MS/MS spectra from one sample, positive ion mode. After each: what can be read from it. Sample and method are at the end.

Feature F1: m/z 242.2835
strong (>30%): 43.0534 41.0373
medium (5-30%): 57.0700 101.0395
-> The ion is C16H36N+. Observed at 163 s.
Peak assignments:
m/z 41.0373 C3H5+
m/z 43.0534 C3H7+
m/z 57.0700 C4H9+

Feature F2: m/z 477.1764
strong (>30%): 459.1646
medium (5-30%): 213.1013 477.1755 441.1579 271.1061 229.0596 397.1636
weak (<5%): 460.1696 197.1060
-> C25H25N4O6+; most likely C25H24N4O6 as [M+H]+. No structure assigned. Observed at 157 s.
Peak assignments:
m/z 213.1013 C13H13N2O+
m/z 229.0596 C12H9N2O3+
m/z 441.1579 C25H21N4O4+ loss of 2 H2O
m/z 459.1646 C25H23N4O5+ loss of H2O
m/z 477.1755 C25H25N4O6+ (precursor)

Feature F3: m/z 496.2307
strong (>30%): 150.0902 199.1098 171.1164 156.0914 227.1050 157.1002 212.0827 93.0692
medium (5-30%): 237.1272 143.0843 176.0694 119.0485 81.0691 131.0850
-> The ion is C28H34NO7+. Observed at 161 s.
Peak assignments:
m/z 81.0691 C6H9+
m/z 93.0692 C7H9+
m/z 119.0485 C8H7O+
m/z 131.0850 C10H11+
m/z 143.0843 C11H11+
m/z 150.0902 C9H12NO+
m/z 157.1002 C12H13+
m/z 171.1164 C13H15+
m/z 176.0694 C10H10NO2+
m/z 199.1098 C14H15O+
m/z 227.1050 C15H15O2+
m/z 237.1272 C17H17O+

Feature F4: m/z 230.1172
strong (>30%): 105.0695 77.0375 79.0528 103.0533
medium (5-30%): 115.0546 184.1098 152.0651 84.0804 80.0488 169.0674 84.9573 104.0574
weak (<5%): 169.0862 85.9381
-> C14H16NO2+; most likely C14H15NO2 as [M+H]+. No structure assigned. Observed at 141 s.
Peak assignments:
m/z 77.0375 C6H5+
m/z 79.0528 C6H7+
m/z 80.0488 C5H6N+
m/z 84.0804 C5H10N+
m/z 103.0533 C8H7+
m/z 105.0695 C8H9+
m/z 115.0546 C9H7+
m/z 184.1098 C13H14N+ loss of CH2O2

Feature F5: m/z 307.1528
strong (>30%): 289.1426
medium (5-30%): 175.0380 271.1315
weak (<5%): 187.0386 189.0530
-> C17H23O5+; most likely C17H22O5 as [M+H]+. No structure assigned. Observed at 155 s.
Peak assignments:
m/z 175.0380 C10H7O3+
m/z 271.1315 C17H19O3+ loss of 2 H2O
m/z 289.1426 C17H21O4+ loss of H2O

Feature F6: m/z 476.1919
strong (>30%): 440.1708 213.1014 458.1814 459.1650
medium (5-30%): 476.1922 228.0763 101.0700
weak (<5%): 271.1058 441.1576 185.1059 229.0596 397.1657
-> C25H26N5O5+; most likely C25H25N5O5 as [M+H]+. No structure assigned. Observed at 154 s.
Peak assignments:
m/z 101.0700 C4H9N2O+
m/z 213.1014 C13H13N2O+
m/z 228.0763 C12H10N3O2+
m/z 440.1708 C25H22N5O3+ loss of 2 H2O
m/z 458.1814 C25H24N5O4+ loss of H2O
m/z 459.1650 C25H23N4O5+ loss of NH3
m/z 476.1922 C25H26N5O5+ (precursor)
Structure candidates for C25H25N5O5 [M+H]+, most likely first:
CC1(C)NC2N(C1=O)c1ccccc1C2(O)CC1C(=O)NC(C)(O)c2nc3ccccc3c(=O)n21 (in silico), p=0.19
not listed, p=0.81

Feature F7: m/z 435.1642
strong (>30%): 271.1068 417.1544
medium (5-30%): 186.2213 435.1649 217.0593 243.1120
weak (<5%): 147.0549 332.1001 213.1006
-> [M+H]+ of Tryptoquivaline Q (C23H22N4O5); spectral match. CC1(C)NC2N(C1=O)c1ccccc1C2(O)CC(C(=O)O)n1cnc2ccccc2c1=O Isomers are not excluded. (Organoheterocyclic compounds > Diazanaphthalenes). Observed at 142 s.
Peak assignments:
m/z 147.0549 C8H7N2O+ from *n1cnc2ccccc2c1=O
m/z 213.1006 C13H13N2O+
m/z 217.0593 C11H9N2O3+ from *CC(C(=O)O)n1cnc2ccccc2c1=O
m/z 243.1120 C14H15N2O2+
m/z 271.1068 C15H15N2O3+
m/z 332.1001 C19H14N3O3+
m/z 417.1544 C23H21N4O4+ loss of H2O
m/z 435.1649 C23H23N4O5+ (precursor)

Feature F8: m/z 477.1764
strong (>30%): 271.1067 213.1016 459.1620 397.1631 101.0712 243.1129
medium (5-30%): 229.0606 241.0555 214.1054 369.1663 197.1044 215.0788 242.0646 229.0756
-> C25H25N4O6+; most likely C25H24N4O6 as [M+H]+. No structure assigned. Class: Carboxylic acids and derivatives. Observed at 160 s.
Peak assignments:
m/z 101.0712 C4H9N2O+
m/z 213.1016 C13H13N2O+
m/z 229.0606 C12H9N2O3+
m/z 229.0756 C16H9N2+
m/z 241.0555 C8H9N4O5+
m/z 242.0646 C10H12NO6+
m/z 243.1129 C14H15N2O2+
m/z 271.1067 C15H15N2O3+
m/z 459.1620 C25H23N4O5+ loss of H2O
Structure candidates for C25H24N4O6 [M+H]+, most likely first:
CC(=O)c1nc2ccccc2c(=O)n1C(CC1(O)c2ccccc2N2C(=O)C(C)(C)NC21)C(=O)O, p=0.22
not listed, p=0.78

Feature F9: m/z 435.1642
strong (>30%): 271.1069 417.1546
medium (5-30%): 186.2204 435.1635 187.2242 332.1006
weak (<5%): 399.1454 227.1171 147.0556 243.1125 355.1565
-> [M+H]+, C23H22N4O5, CC1(C)NC2N(C1=O)c1ccccc1C2(O)CC(C(=O)O)n1cnc2ccccc2c1=O, Tryptoquivaline Q [level 2]. (Organoheterocyclic compounds > Diazanaphthalenes). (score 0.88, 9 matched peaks). Observed at 144 s.
Peak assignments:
m/z 147.0556 C8H7N2O+ from *n1cnc2ccccc2c1=O
m/z 227.1171 C14H15N2O+
m/z 243.1125 C14H15N2O2+
m/z 271.1069 C15H15N2O3+
m/z 332.1006 C19H14N3O3+
m/z 399.1454 C23H19N4O3+ loss of 2 H2O
m/z 417.1546 C23H21N4O4+ loss of H2O
m/z 435.1635 C23H23N4O5+ (precursor)

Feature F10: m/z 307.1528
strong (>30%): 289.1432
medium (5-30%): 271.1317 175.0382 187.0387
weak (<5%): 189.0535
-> C17H23O5+; most likely C17H22O5 as [M+H]+. No structure assigned. Observed at 153 s.
Peak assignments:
m/z 175.0382 C10H7O3+
m/z 271.1317 C17H19O3+ loss of 2 H2O
m/z 289.1432 C17H21O4+ loss of H2O

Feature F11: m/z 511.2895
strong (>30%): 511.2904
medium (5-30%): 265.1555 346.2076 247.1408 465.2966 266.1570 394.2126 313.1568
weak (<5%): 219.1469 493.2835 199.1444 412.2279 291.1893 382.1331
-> C28H39N4O5+; most likely C28H38N4O5 as [M+H]+. No structure assigned. Observed at 165 s.
Peak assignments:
m/z 199.1444 C10H19N2O2+
m/z 291.1893 C13H27N2O5+
m/z 313.1568 C18H21N2O3+
m/z 346.2076 C19H28N3O3+
m/z 394.2126 C23H28N3O3+
m/z 493.2835 C28H37N4O4+ loss of H2O
m/z 511.2904 C28H39N4O5+ (precursor)
Structure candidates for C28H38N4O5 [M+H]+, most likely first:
Bilaid A, CC(C)C(NC(=O)C(N)Cc1ccccc1)C(=O)NC(C(=O)NC(Cc1ccccc1)C(=O)O)C(C)C, p=0.30
CC(C)C(N)C(=O)NC(Cc1ccccc1)C(=O)NC(C(=O)NC(Cc1ccccc1)C(=O)O)C(C)C (in silico), p=0.03
not listed, p=0.67

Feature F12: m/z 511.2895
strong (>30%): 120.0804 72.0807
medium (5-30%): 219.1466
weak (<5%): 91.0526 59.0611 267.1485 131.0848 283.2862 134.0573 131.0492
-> The ion is C28H39N4O5+. Observed at 165 s.
Peak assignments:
m/z 72.0807 C4H10N+
m/z 91.0526 C7H7+
m/z 120.0804 C8H10N+

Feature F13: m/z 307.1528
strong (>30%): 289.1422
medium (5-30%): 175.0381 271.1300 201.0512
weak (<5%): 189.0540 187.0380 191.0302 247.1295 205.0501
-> C17H23O5+; most likely C17H22O5 as [M+H]+. No structure assigned. Observed at 164 s.
Peak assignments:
m/z 175.0381 C10H7O3+
m/z 189.0540 C11H9O3+
m/z 271.1300 C17H19O3+ loss of 2 H2O
m/z 289.1422 C17H21O4+ loss of H2O

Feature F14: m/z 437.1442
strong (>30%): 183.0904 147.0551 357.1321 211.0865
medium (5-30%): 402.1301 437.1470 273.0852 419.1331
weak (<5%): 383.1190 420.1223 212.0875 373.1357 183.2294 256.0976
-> C22H21N4O6+; most likely C22H20N4O6 as [M+H]+. No structure assigned. Observed at 151 s.
Peak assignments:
m/z 147.0551 C8H7N2O+
m/z 183.0904 C12H11N2+
m/z 211.0865 C13H11N2O+
m/z 383.1190 C20H19N2O6+ loss of C2H2N2
m/z 419.1331 C22H19N4O5+ loss of H2O
m/z 420.1223 C22H18N3O6+ loss of NH3
m/z 437.1470 C22H21N4O6+ (precursor)
Structure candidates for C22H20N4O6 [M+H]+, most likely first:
CC1C(=O)N2c3ccccc3C(O)(CC(C(=O)O)n3cnc4ccccc4c3=O)C2N1O (in silico), p=0.19
not listed, p=0.81

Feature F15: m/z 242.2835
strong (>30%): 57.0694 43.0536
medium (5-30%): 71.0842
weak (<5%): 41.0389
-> The ion is C16H36N+. Observed at 165 s.
Peak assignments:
m/z 43.0536 C3H7+
m/z 57.0694 C4H9+
m/z 71.0842 C5H11+

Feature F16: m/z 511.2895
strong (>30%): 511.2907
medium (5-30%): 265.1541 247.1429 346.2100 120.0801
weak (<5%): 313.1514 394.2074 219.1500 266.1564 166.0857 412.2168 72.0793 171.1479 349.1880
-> C28H39N4O5+; most likely C28H38N4O5 as [M+H]+. No structure assigned. Observed at 162 s.
Peak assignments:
m/z 72.0793 C4H10N+
m/z 120.0801 C8H10N+
m/z 166.0857 C9H12NO2+
m/z 171.1479 C9H19N2O+
m/z 219.1500 C13H19N2O+
m/z 247.1429 C14H19N2O2+
m/z 265.1541 C14H21N2O3+
m/z 346.2100 C19H28N3O3+
m/z 394.2074 C23H28N3O3+
m/z 511.2907 C28H39N4O5+ (precursor)
Structure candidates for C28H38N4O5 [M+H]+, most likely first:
Bilaid A, CC(C)C(NC(=O)C(N)Cc1ccccc1)C(=O)NC(C(=O)NC(Cc1ccccc1)C(=O)O)C(C)C, p=0.44
CC(C)C(N)C(=O)NC(Cc1ccccc1)C(=O)NC(C(=O)NC(Cc1ccccc1)C(=O)O)C(C)C (in silico), p=0.03
not listed, p=0.53

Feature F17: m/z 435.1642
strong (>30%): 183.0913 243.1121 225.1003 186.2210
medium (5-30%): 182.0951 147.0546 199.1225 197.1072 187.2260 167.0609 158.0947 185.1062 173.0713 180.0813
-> C23H22N4O5, [M+H]+: Tryptoquivaline Q or an isomer (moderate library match). CC1(C)NC2N(C1=O)c1ccccc1C2(O)CC(C(=O)O)n1cnc2ccccc2c1=O. Observed at 144 s.
Peak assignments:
m/z 147.0546 C8H7N2O+
m/z 158.0947 C11H12N+
m/z 167.0609 C11H7N2+
m/z 173.0713 C10H9N2O+
m/z 180.0813 C13H10N+
m/z 182.0951 C13H12N+
m/z 183.0913 C12H11N2+
m/z 185.1062 C12H13N2+
m/z 197.1072 C13H13N2+
m/z 199.1225 C13H15N2+
m/z 225.1003 C14H13N2O+
m/z 243.1121 C14H15N2O2+

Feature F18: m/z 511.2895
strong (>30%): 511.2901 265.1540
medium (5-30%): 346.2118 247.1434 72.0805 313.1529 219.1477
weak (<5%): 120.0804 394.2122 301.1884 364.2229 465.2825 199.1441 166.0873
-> C28H39N4O5+; most likely C28H38N4O5 as [M+H]+. No structure assigned. Observed at 160 s.
Peak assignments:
m/z 72.0805 C4H10N+
m/z 120.0804 C8H10N+
m/z 219.1477 C13H19N2O+
m/z 247.1434 C14H19N2O2+
m/z 265.1540 C14H21N2O3+
m/z 394.2122 C23H28N3O3+
m/z 511.2901 C28H39N4O5+ (precursor)
Structure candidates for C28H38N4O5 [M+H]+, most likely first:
Bilaid A, CC(C)C(NC(=O)C(N)Cc1ccccc1)C(=O)NC(C(=O)NC(Cc1ccccc1)C(=O)O)C(C)C, p=0.44
CC(C)C(N)C(=O)NC(Cc1ccccc1)C(=O)NC(C(=O)NC(Cc1ccccc1)C(=O)O)C(C)C (in silico), p=0.03
not listed, p=0.53

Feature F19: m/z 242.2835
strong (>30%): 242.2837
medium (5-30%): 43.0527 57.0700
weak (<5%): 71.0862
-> The ion is C16H36N+. Class: Organonitrogen compounds. Observed at 164 s.
Peak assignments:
m/z 43.0527 C3H7+
m/z 57.0700 C4H9+
m/z 71.0862 C5H11+
m/z 242.2837 C16H36N+ (precursor)

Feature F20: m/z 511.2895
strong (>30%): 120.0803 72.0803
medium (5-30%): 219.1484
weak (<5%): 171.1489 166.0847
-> The ion is C28H39N4O5+. Observed at 160 s.
Peak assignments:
m/z 72.0803 C4H10N+
m/z 120.0803 C8H10N+
m/z 166.0847 C9H12NO2+
m/z 171.1489 C9H19N2O+
m/z 219.1484 C13H19N2O+

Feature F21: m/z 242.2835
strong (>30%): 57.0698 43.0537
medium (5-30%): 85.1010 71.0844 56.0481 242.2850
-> The ion is C16H36N+. Class: Organonitrogen compounds. Observed at 163 s.
Peak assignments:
m/z 43.0537 C3H7+
m/z 57.0698 C4H9+
m/z 71.0844 C5H11+
m/z 85.1010 C6H13+
m/z 242.2850 C16H36N+ (precursor)

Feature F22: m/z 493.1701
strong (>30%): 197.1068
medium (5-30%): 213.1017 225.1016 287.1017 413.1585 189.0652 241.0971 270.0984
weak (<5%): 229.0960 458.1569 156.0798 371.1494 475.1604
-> Best formula C25H24N4O7 as [M+H]+; not identified further. Observed at 153 s.
Peak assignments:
m/z 189.0652 C10H9N2O2+
m/z 197.1068 C13H13N2+
m/z 213.1017 C13H13N2O+
m/z 225.1016 C14H13N2O+
m/z 241.0971 C14H13N2O2+
m/z 270.0984 C12H16NO6+
m/z 287.1017 C15H15N2O4+

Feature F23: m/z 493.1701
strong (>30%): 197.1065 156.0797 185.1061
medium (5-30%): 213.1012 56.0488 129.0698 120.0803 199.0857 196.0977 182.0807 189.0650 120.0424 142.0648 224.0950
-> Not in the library, but it fragments like a known compound (CC1(C)C(=O)N2c3ccccc3C(O)(CC(C(=O)O)n3cnc4ccccc4c3=O)C2N1O) offset by +42.0106 = +C2H2O. Ion C25H25N4O7+, neutral C25H24N4O7. Treat the relationship as a lead only. Observed at 156 s.
Peak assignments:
m/z 56.0488 C3H6N+
m/z 129.0698 C10H9+
m/z 142.0648 C10H8N+
m/z 156.0797 C11H10N+
m/z 182.0807 C9H12NO3+
m/z 185.1061 C12H13N2+
m/z 189.0650 C10H9N2O2+
m/z 196.0977 C10H14NO3+
m/z 197.1065 C13H13N2+
m/z 213.1012 C13H13N2O+

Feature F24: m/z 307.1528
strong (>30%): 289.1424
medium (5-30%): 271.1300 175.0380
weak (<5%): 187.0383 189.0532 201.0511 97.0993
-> C17H23O5+; most likely C17H22O5 as [M+H]+. No structure assigned. Observed at 162 s.
Peak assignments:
m/z 175.0380 C10H7O3+
m/z 271.1300 C17H19O3+ loss of 2 H2O
m/z 289.1424 C17H21O4+ loss of H2O

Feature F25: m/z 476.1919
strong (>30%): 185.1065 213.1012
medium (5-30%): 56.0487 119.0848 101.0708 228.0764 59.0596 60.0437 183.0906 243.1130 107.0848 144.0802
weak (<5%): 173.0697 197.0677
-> C25H26N5O5+; most likely C25H25N5O5 as [M+H]+. No structure assigned. Observed at 157 s.
Peak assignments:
m/z 56.0487 C3H6N+
m/z 59.0596 C2H7N2+
m/z 60.0437 C2H6NO+
m/z 101.0708 C4H9N2O+
m/z 107.0848 C8H11+
m/z 119.0848 C9H11+
m/z 144.0802 C10H10N+
m/z 173.0697 C10H9N2O+
m/z 183.0906 C12H11N2+
m/z 185.1065 C12H13N2+
m/z 213.1012 C13H13N2O+
m/z 228.0764 C12H10N3O2+
m/z 243.1130 C14H15N2O2+
Structure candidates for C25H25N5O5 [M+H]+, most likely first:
CC1(C)NC2N(C1=O)c1ccccc1C2(O)CC1C(=O)NC(C)(O)c2nc3ccccc3c(=O)n21 (in silico), p=0.09
CC1C(=O)N2c3ccccc3C(O)(CC3C(=O)NC(C)(O)c4nc5ccccc5c(=O)n43)C2N1C (in silico), p=0.03
not listed, p=0.88

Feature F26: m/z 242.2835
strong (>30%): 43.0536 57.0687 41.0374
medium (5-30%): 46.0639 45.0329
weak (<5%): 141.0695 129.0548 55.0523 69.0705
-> The ion is C16H36N+. Observed at 159 s.
Peak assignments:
m/z 41.0374 C3H5+
m/z 43.0536 C3H7+
m/z 46.0639 C2H8N+
m/z 57.0687 C4H9+

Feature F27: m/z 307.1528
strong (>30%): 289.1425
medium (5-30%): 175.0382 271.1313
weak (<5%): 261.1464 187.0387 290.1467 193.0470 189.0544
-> C17H23O5+; most likely C17H22O5 as [M+H]+. No structure assigned. Observed at 160 s.
Peak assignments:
m/z 175.0382 C10H7O3+
m/z 261.1464 C16H21O3+ loss of CH2O2
m/z 271.1313 C17H19O3+ loss of 2 H2O
m/z 289.1425 C17H21O4+ loss of H2O

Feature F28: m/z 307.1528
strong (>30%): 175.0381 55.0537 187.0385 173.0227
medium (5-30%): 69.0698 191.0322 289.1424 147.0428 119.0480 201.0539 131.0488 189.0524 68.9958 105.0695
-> C17H23O5+; most likely C17H22O5 as [M+H]+. No structure assigned. Observed at 158 s.
Peak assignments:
m/z 55.0537 C4H7+
m/z 68.9958 C3HO2+
m/z 69.0698 C5H9+
m/z 105.0695 C8H9+
m/z 119.0480 C8H7O+
m/z 131.0488 C9H7O+
m/z 147.0428 C9H7O2+
m/z 175.0381 C10H7O3+
m/z 189.0524 C11H9O3+
m/z 191.0322 C10H7O4+
m/z 289.1424 C17H21O4+ loss of H2O
Structure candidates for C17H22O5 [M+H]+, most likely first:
CCCCCCCC1CC2=CC(=O)C(C(=O)O)=C(O)C2=CO1, p=0.15
not listed, p=0.85

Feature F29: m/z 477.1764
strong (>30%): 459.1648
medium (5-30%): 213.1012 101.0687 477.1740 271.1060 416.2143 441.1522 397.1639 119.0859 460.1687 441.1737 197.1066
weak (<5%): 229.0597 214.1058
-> C25H25N4O6+; most likely C25H24N4O6 as [M+H]+. No structure assigned. Observed at 160 s.
Peak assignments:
m/z 119.0859 C9H11+
m/z 197.1066 C13H13N2+
m/z 213.1012 C13H13N2O+
m/z 229.0597 C12H9N2O3+
m/z 441.1522 C25H21N4O4+ loss of 2 H2O
m/z 459.1648 C25H23N4O5+ loss of H2O
m/z 477.1740 C25H25N4O6+ (precursor)

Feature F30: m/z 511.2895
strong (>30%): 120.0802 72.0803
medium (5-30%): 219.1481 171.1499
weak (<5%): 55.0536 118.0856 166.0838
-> The ion is C28H39N4O5+. Observed at 162 s.
Peak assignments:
m/z 72.0803 C4H10N+
m/z 120.0802 C8H10N+
m/z 171.1499 C9H19N2O+
m/z 219.1481 C13H19N2O+

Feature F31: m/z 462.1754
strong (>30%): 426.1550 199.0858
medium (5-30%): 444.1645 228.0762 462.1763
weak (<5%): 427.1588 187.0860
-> C24H24N5O5+; most likely C24H23N5O5 as [M+H]+. No structure assigned. Observed at 143 s.
Peak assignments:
m/z 199.0858 C12H11N2O+
m/z 228.0762 C12H10N3O2+
m/z 426.1550 C24H20N5O3+ loss of 2 H2O
m/z 444.1645 C24H22N5O4+ loss of H2O
m/z 462.1763 C24H24N5O5+ (precursor)
Structure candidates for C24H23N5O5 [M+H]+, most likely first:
3-hydroxyfumiquinazoline a, CC1NC2N(C1=O)c1ccccc1C2(O)CC1C(=O)NC(C)(O)c2nc3ccccc3c(=O)n21, p=0.18
not listed, p=0.82

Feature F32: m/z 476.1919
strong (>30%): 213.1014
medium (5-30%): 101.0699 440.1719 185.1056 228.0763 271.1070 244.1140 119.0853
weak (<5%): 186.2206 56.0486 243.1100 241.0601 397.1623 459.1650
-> C25H26N5O5+; most likely C25H25N5O5 as [M+H]+. No structure assigned. Observed at 157 s.
Peak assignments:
m/z 56.0486 C3H6N+
m/z 101.0699 C4H9N2O+
m/z 119.0853 C9H11+
m/z 185.1056 C12H13N2+
m/z 213.1014 C13H13N2O+
m/z 228.0763 C12H10N3O2+
m/z 244.1140 C18H14N+
m/z 271.1070 C15H15N2O3+
m/z 440.1719 C25H22N5O3+ loss of 2 H2O
Structure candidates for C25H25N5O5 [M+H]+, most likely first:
CC1(C)NC2N(C1=O)c1ccccc1C2(O)CC1C(=O)NC(C)(O)c2nc3ccccc3c(=O)n21 (in silico), p=0.15
not listed, p=0.85

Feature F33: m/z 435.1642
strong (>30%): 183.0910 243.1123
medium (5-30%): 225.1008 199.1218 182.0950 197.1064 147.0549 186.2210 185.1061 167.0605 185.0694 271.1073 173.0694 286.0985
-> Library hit: Tryptoquivaline Q; C23H22N4O5; [M+H]+; c12ccccc1ncn(C(CC1(O)c3ccccc3N3C(=O)C(C)(C)NC31)C(=O)O)c2=O. Belongs to Diazanaphthalenes. Observed at 142 s.
Peak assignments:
m/z 147.0549 C8H7N2O+ from *n1cnc2ccccc2c1=O
m/z 167.0605 C11H7N2+
m/z 173.0694 C10H9N2O+
m/z 182.0950 C13H12N+
m/z 183.0910 C12H11N2+
m/z 185.0694 C11H9N2O+
m/z 185.1061 C12H13N2+
m/z 197.1064 C13H13N2+
m/z 199.1218 C13H15N2+
m/z 225.1008 C14H13N2O+
m/z 243.1123 C14H15N2O2+
m/z 271.1073 C15H15N2O3+
m/z 286.0985 C18H12N3O+

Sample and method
Species: Penicillium atrosanguineum
Instrument: 6545 Q-TOF LC/MS
Preparation in this study: Cultures grown 11 days at 25 C, extracted with methanol or diluted in acetonitrile, analysed by LC-MS on an Agilent 6545 Q-TOF.
Strain: 34669
Medium: MEA-OX
Extract: methanol 1:1
Time: 11 days
Genotype: wild type
Study: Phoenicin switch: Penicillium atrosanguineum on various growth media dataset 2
